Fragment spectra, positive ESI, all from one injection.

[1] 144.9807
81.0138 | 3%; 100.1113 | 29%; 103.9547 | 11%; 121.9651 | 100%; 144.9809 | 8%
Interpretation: No annotation. RT 5.7 min.

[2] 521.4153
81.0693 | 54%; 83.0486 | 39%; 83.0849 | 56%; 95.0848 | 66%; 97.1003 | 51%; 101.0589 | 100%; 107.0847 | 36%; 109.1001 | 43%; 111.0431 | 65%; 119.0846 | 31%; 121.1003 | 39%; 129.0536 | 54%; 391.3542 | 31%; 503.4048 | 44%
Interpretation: Best formula C32H56O5 as [M+H]+; not identified further. RT 6.7 min.
Peak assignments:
  503.4048 C32H55O4+ (H2O lost)
  391.3542 C26H47O2+
  129.0536 C6H9O3+
  121.1003 C9H13+
  119.0846 C9H11+
  111.0431 C6H7O2+
  109.1001 C8H13+
  107.0847 C8H11+
  101.0589 C5H9O2+
  97.1003 C7H13+
  95.0848 C7H11+
  83.0849 C6H11+
  83.0486 C5H7O+
  81.0693 C6H9+

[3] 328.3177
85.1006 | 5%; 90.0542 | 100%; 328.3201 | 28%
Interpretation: The ion is C20H42NO2+. Class: Carboxylic acids and derivatives. Confidence 0.99. RT 5.9 min.
Peak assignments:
  328.3201 C20H42NO2+ (precursor)
  90.0542 C3H8NO2+
  85.1006 C6H13+

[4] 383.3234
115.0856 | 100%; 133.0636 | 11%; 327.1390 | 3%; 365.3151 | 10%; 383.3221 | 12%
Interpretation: Ion C22H43N2O3+, likely [M+H]+ of C22H42N2O3; structure open. Class: Carboxylic acids and derivatives. Confidence 0.93. RT 5.5 min.
Peak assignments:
  383.3221 C22H43N2O3+ (precursor)
  133.0636 C9H9O+
  115.0856 C5H11N2O+
Ranked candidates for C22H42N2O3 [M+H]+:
  CCCCCCCCCCCCCCC(O)CC(=O)NC1CCCNC1=O (in silico), p=0.22
  something else, p=0.78

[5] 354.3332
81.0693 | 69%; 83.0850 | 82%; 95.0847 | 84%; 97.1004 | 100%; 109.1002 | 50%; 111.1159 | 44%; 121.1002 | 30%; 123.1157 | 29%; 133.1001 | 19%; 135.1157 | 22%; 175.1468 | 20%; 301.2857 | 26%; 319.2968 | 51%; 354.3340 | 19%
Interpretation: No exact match. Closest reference: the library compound, NCCCCCCCCCCCCCCCC(=O)C1CCCCC1 ([M+H]+ 338.3417), shifted by +15.9949 (+O). Ion C22H44NO2+, neutral C22H43NO2. The link is tentative. RT 6.4 min.
Peak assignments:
  354.3340 C22H44NO2+ (precursor)
  319.2968 C22H39O+ (H2O + NH3 lost)
  135.1157 C10H15+
  123.1157 C9H15+
  121.1002 C9H13+
  111.1159 C8H15+
  109.1002 C8H13+
  97.1004 C7H13+
  95.0847 C7H11+
  83.0850 C6H11+
  81.0693 C6H9+

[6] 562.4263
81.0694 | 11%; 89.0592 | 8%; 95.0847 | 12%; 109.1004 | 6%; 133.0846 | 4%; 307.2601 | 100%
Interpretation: The ion is C30H60NO8+. Class: Fatty Acyls. Confidence 1.00. RT 6.4 min.
Peak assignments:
  307.2601 C20H35O2+
  109.1004 C8H13+
  95.0847 C7H11+
  81.0694 C6H9+

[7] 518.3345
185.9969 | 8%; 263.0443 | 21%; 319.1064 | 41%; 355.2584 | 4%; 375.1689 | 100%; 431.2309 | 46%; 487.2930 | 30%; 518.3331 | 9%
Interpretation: No confident match or formula. RT 6.2 min.

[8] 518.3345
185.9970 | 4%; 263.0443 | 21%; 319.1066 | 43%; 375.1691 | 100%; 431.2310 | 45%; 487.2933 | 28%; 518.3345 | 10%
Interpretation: Unknown. RT 6.1 min.

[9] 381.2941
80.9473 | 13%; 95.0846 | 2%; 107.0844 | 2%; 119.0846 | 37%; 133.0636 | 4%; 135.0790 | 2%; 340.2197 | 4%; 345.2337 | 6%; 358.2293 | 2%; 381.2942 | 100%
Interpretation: Ion C21H42NaO4+, likely [M+Na]+ of C21H42O4; structure open. This ion alone may not settle the call. Confidence 0.92. RT 5.7 min.
Peak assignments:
  381.2942 C21H42NaO4+ (precursor)
  135.0790 C9H11O+
  119.0846 C9H11+
  107.0844 C8H11+
  95.0846 C7H11+

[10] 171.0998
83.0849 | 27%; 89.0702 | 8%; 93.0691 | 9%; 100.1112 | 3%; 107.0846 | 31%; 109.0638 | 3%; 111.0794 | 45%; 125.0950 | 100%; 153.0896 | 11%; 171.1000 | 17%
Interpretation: The ion is C9H15O3+. Class: Lactones. Confidence 1.00. RT 7.1 min.
Peak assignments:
  171.1000 C9H15O3+ (precursor)
  153.0896 C9H13O2+ (H2O lost)
  125.0950 C8H13O+ (CH2O2 lost)
  111.0794 C7H11O+ (C2H4O2 lost)
  107.0846 C8H11+ (CH2O2 + H2O lost)
  93.0691 C7H9+ (C2H6O3 lost)
  83.0849 C6H11+ (C3H4O3 lost)

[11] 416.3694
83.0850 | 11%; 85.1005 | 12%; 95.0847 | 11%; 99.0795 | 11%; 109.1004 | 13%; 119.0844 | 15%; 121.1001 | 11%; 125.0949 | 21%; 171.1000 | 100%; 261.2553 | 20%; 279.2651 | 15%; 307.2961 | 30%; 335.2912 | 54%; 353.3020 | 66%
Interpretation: Ion C24H50NO4+, likely [M+NH4]+ of C24H46O4; structure open. Confidence 0.97. RT 6.6 min.
Peak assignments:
  353.3020 C22H41O3+ (C2H9NO lost)
  335.2912 C22H39O2+ (C2H11NO2 lost)
  307.2961 C21H39O+
  171.1000 C9H15O3+
  125.0949 C8H13O+
  121.1001 C9H13+
  119.0844 C9H11+
  109.1004 C8H13+
  99.0795 C6H11O+
  95.0847 C7H11+
  85.1005 C6H13+
  83.0850 C6H11+

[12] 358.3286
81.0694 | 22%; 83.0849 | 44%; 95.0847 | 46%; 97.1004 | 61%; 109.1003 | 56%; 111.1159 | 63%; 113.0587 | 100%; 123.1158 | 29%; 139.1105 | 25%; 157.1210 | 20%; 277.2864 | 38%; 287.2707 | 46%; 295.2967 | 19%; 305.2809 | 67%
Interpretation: Ion C21H44NO3+, likely [M+NH4]+ of C21H40O3; structure open. Confidence 0.97. RT 6.6 min.
Peak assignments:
  305.2809 C21H37O+ (2 H2O + NH3 lost)
  295.2967 C20H39O+ (CH5NO2 lost)
  287.2707 C21H35+ (H9NO3 lost)
  277.2864 C20H37+ (CH7NO3 lost)
  157.1210 C9H17O2+
  139.1105 C9H15O+
  123.1158 C9H15+
  113.0587 C6H9O2+
  111.1159 C8H15+
  109.1003 C8H13+
  97.1004 C7H13+
  95.0847 C7H11+
  83.0849 C6H11+
  81.0694 C6H9+

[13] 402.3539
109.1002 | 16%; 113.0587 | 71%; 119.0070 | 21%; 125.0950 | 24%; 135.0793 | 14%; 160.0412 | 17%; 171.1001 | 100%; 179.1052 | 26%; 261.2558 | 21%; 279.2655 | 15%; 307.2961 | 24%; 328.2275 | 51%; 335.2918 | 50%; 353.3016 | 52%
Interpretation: Ion C23H48NO4+, likely [M+NH4]+ of C23H44O4; structure open. Confidence 0.95. RT 6.6 min.
Peak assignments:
  353.3016 C22H41O3+ (CH7NO lost)
  335.2918 C22H39O2+ (CH9NO2 lost)
  307.2961 C21H39O+ (C2H9NO3 lost)
  179.1052 C11H15O2+
  171.1001 C9H15O3+
  135.0793 C9H11O+
  125.0950 C8H13O+
  113.0587 C6H9O2+
  109.1002 C8H13+

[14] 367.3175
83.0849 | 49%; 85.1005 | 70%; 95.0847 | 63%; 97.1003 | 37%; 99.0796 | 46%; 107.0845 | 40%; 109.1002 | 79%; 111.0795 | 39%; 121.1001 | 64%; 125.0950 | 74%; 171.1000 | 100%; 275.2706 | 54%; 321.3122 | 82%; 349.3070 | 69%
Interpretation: The ion is C23H43O3+. Confidence 0.97. RT 6.8 min.
Peak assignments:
  349.3070 C23H41O2+ (H2O lost)
  321.3122 C22H41O+ (CH2O2 lost)
  275.2706 C20H35+ (C3H8O3 lost)
  171.1000 C9H15O3+
  125.0950 C8H13O+
  121.1001 C9H13+
  111.0795 C7H11O+
  109.1002 C8H13+
  107.0845 C8H11+
  99.0796 C6H11O+
  97.1003 C7H13+
  95.0847 C7H11+
  85.1005 C6H13+
  83.0849 C6H11+

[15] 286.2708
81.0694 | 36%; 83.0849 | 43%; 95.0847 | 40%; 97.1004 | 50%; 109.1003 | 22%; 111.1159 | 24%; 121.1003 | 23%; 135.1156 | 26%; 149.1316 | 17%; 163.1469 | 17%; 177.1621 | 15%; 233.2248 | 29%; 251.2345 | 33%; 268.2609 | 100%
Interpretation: The ion is C17H36NO2+. Class: Fatty Acyls. Confidence 1.00. RT 5.6 min.
Peak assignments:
  268.2609 C17H34NO+ (H2O lost)
  251.2345 C17H31O+ (H2O + NH3 lost)
  233.2248 C17H29+ (2 H2O + NH3 lost)
  149.1316 C11H17+
  135.1156 C10H15+
  121.1003 C9H13+
  111.1159 C8H15+
  109.1003 C8H13+
  97.1004 C7H13+
  95.0847 C7H11+
  83.0849 C6H11+
  81.0694 C6H9+

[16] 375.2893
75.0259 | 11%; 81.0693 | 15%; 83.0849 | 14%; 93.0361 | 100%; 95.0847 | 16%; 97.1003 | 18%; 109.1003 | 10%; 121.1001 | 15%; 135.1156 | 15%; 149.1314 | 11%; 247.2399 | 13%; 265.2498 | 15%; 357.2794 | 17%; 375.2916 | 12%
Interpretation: C21H43O3S+ fits the precursor and fragments; [M+H]+ of C21H42O3S. Structure not assigned. RT 5.6 min.
Peak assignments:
  375.2916 C21H43O3S+ (precursor)
  357.2794 C21H41O2S+ (H2O lost)
  265.2498 C18H33O+
  247.2399 C18H31+
  149.1314 C11H17+
  135.1156 C10H15+
  121.1001 C9H13+
  109.1003 C8H13+
  97.1003 C7H13+
  95.0847 C7H11+
  93.0361 C3H9OS+
  83.0849 C6H11+
  81.0693 C6H9+
  75.0259 C3H7S+

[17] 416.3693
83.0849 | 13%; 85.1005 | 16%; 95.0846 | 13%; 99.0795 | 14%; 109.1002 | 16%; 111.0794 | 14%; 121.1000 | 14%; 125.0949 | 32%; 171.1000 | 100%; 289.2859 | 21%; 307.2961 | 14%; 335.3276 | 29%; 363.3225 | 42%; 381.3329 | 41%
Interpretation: Ion C24H50NO4+, likely [M+NH4]+ of C24H46O4; structure open. Confidence 0.97. RT 7.1 min.
Peak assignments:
  381.3329 C24H45O3+ (H2O + NH3 lost)
  363.3225 C24H43O2+ (2 H2O + NH3 lost)
  335.3276 C23H43O+ (CH7NO3 lost)
  307.2961 C21H39O+
  289.2859 C21H37+
  171.1000 C9H15O3+
  125.0949 C8H13O+
  121.1000 C9H13+
  111.0794 C7H11O+
  109.1002 C8H13+
  99.0795 C6H11O+
  95.0846 C7H11+
  85.1005 C6H13+
  83.0849 C6H11+

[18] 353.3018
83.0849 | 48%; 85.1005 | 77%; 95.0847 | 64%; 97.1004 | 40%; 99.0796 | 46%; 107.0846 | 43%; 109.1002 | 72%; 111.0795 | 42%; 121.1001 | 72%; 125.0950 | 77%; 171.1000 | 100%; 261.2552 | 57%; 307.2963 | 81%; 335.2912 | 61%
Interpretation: The ion is C22H41O3+. Confidence 0.99. RT 6.6 min.
Peak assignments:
  335.2912 C22H39O2+ (H2O lost)
  307.2963 C21H39O+ (CH2O2 lost)
  261.2552 C19H33+ (C3H8O3 lost)
  171.1000 C9H15O3+
  125.0950 C8H13O+
  121.1001 C9H13+
  111.0795 C7H11O+
  109.1002 C8H13+
  107.0846 C8H11+
  99.0796 C6H11O+
  97.1004 C7H13+
  95.0847 C7H11+
  85.1005 C6H13+
  83.0849 C6H11+

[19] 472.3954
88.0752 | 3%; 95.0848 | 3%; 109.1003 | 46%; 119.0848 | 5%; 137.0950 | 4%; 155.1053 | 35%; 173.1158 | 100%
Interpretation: Best ion formula, uncertain: C27H54NO5+. This ion alone may not settle the call. Confidence 0.77. RT 6.9 min.
Peak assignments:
  173.1158 C9H17O3+
  155.1053 C9H15O2+
  119.0848 C9H11+
  109.1003 C8H13+

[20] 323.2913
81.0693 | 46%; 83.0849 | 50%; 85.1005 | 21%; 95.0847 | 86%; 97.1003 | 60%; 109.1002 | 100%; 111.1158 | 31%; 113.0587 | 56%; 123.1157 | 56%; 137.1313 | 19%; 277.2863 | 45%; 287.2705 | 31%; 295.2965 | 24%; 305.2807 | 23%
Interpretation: The ion is C21H39O2+. Confidence 0.99. RT 6.5 min.
Peak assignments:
  305.2807 C21H37O+ (H2O lost)
  295.2965 C20H39O+ (CO lost)
  287.2705 C21H35+ (2 H2O lost)
  277.2863 C20H37+ (CH2O2 lost)
  137.1313 C10H17+
  123.1157 C9H15+
  113.0587 C6H9O2+
  111.1158 C8H15+
  109.1002 C8H13+
  97.1003 C7H13+
  95.0847 C7H11+
  85.1005 C6H13+
  83.0849 C6H11+
  81.0693 C6H9+

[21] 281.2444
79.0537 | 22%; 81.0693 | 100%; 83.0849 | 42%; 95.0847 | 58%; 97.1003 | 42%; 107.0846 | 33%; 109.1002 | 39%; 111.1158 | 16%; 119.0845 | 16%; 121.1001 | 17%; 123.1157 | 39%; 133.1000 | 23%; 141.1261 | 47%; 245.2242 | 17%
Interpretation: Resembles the [M+H]+ spectrum of FA 20:2 (m/z 309.2788); the precursor differs by -C2H4. Ion C18H33O2+, neutral C18H32O2. Suggests C2H4 fewer (chain two carbons shorter). The link is tentative. RT 5.8 min.
Peak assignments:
  245.2242 C18H29+ (2 H2O lost)
  133.1000 C10H13+
  123.1157 C9H15+
  121.1001 C9H13+
  119.0845 C9H11+
  111.1158 C8H15+
  109.1002 C8H13+
  107.0846 C8H11+
  97.1003 C7H13+
  95.0847 C7H11+
  83.0849 C6H11+
  81.0693 C6H9+
  79.0537 C6H7+

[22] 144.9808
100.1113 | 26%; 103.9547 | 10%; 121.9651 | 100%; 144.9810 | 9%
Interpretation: Unassigned. RT 5.9 min.

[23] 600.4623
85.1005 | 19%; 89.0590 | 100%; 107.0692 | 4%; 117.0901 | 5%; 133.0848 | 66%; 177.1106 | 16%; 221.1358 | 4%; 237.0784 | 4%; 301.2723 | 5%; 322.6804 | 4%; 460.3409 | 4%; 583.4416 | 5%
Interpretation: Tentative: Polidocanol (C30H62O10, [M+NH4]+), CCCCCCCCCCCCOCCOCCOCCOCCOCCOCCOCCOCCOCCO, or a close isomer. Branching and double-bond position are not determined by this spectrum. Compound class: Organooxygen compounds. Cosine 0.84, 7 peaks. RT 5.7 min.
Peak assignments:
  177.1106 C8H17O4+
  133.0848 C6H13O3+
  117.0901 C6H13O2+
  89.0590 C4H9O2+
  85.1005 C6H13+

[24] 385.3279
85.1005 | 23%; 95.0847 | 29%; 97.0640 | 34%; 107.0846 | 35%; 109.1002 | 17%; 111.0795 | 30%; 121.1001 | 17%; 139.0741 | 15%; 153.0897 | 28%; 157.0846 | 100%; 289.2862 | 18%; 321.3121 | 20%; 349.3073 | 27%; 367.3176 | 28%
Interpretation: The ion is C23H45O4+. Confidence 0.92. RT 6.9 min.
Peak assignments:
  367.3176 C23H43O3+ (H2O lost)
  349.3073 C23H41O2+ (2 H2O lost)
  321.3121 C22H41O+ (CH2O2 + H2O lost)
  289.2862 C21H37+ (C2H8O4 lost)
  157.0846 C8H13O3+
  153.0897 C9H13O2+
  139.0741 C8H11O2+
  121.1001 C9H13+
  111.0795 C7H11O+
  109.1002 C8H13+
  107.0846 C8H11+
  97.0640 C6H9O+
  95.0847 C7H11+
  85.1005 C6H13+

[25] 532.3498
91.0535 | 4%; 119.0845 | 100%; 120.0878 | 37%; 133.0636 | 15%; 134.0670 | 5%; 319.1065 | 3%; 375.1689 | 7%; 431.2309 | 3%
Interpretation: No annotation. RT 6.4 min.

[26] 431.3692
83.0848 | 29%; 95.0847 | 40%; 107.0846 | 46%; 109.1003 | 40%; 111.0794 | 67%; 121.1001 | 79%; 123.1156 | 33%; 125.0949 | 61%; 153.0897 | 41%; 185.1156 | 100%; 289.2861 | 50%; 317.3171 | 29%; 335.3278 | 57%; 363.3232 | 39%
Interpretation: Formula C25H50O5 ([M+H]+), rings plus double bonds: 1. No structure assigned. RT 6.5 min.
Peak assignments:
  363.3232 C24H43O2+ (CH8O3 lost)
  335.3278 C23H43O+ (C2H8O4 lost)
  317.3171 C23H41+
  185.1156 C10H17O3+
  153.0897 C9H13O2+
  125.0949 C8H13O+
  123.1156 C9H15+
  121.1001 C9H13+
  111.0794 C7H11O+
  109.1003 C8H13+
  107.0846 C8H11+
  95.0847 C7H11+
  83.0848 C6H11+

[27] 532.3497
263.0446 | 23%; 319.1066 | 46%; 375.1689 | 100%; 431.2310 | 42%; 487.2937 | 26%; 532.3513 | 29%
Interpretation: No confident match or formula. RT 6.3 min.

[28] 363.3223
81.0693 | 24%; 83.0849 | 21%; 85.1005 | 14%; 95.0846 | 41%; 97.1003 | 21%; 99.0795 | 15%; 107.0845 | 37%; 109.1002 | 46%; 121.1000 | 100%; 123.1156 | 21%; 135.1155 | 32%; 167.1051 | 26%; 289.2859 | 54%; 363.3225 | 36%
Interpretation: The ion is C24H43O2+. Confidence 0.99. RT 7.1 min.
Peak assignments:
  363.3225 C24H43O2+ (precursor)
  289.2859 C21H37+ (C3H6O2 lost)
  167.1051 C10H15O2+
  135.1155 C10H15+
  123.1156 C9H15+
  121.1000 C9H13+
  109.1002 C8H13+
  107.0845 C8H11+
  99.0795 C6H11O+
  97.1003 C7H13+
  95.0846 C7H11+
  85.1005 C6H13+
  83.0849 C6H11+
  81.0693 C6H9+

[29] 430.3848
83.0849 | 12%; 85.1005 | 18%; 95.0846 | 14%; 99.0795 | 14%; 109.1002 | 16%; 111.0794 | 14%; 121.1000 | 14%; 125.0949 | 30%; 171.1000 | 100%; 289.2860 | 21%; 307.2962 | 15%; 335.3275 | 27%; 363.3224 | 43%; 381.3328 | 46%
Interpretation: Ion C25H52NO4+, likely [M+NH4]+ of C25H48O4; structure open. Confidence 0.98. RT 7.1 min.
Peak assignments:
  381.3328 C24H45O3+ (CH7NO lost)
  363.3224 C24H43O2+ (CH9NO2 lost)
  335.3275 C23H43O+ (C2H9NO3 lost)
  171.1000 C9H15O3+
  125.0949 C8H13O+
  121.1000 C9H13+
  111.0794 C7H11O+
  109.1002 C8H13+
  99.0795 C6H11O+
  95.0846 C7H11+
  85.1005 C6H13+
  83.0849 C6H11+

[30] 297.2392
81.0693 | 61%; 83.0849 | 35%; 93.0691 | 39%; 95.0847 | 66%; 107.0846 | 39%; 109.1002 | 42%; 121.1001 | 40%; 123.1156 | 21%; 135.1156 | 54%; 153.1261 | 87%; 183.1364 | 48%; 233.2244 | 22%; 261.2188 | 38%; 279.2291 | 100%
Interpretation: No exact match. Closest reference: 8-hydroxy-8-(3-octyloxiran-2-yl)octanoic acid, CCCCCCCCC1OC1C(O)CCCCCCC(=O)O ([M+H]+ 315.2530), shifted by -18.0106 (-H2O). Ion formula C18H33O3+. Likely change: water lost: an anhydro form, or an in-source dehydration ion of the same compound. Treat the relationship as a lead only. RT 5.6 min.
Peak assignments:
  279.2291 C18H31O2+ (H2O lost)
  261.2188 C18H29O+ (2 H2O lost)
  233.2244 C17H29+ (CH2O2 + H2O lost)
  135.1156 C10H15+
  123.1156 C9H15+
  121.1001 C9H13+
  109.1002 C8H13+
  107.0846 C8H11+
  95.0847 C7H11+
  93.0691 C7H9+
  83.0849 C6H11+
  81.0693 C6H9+

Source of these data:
Organism or sample type: Homo sapiens
Instrument: Q Exactive
Run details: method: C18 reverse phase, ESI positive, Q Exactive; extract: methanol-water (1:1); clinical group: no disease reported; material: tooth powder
Data set: phase2 1000 teeth
MassIVE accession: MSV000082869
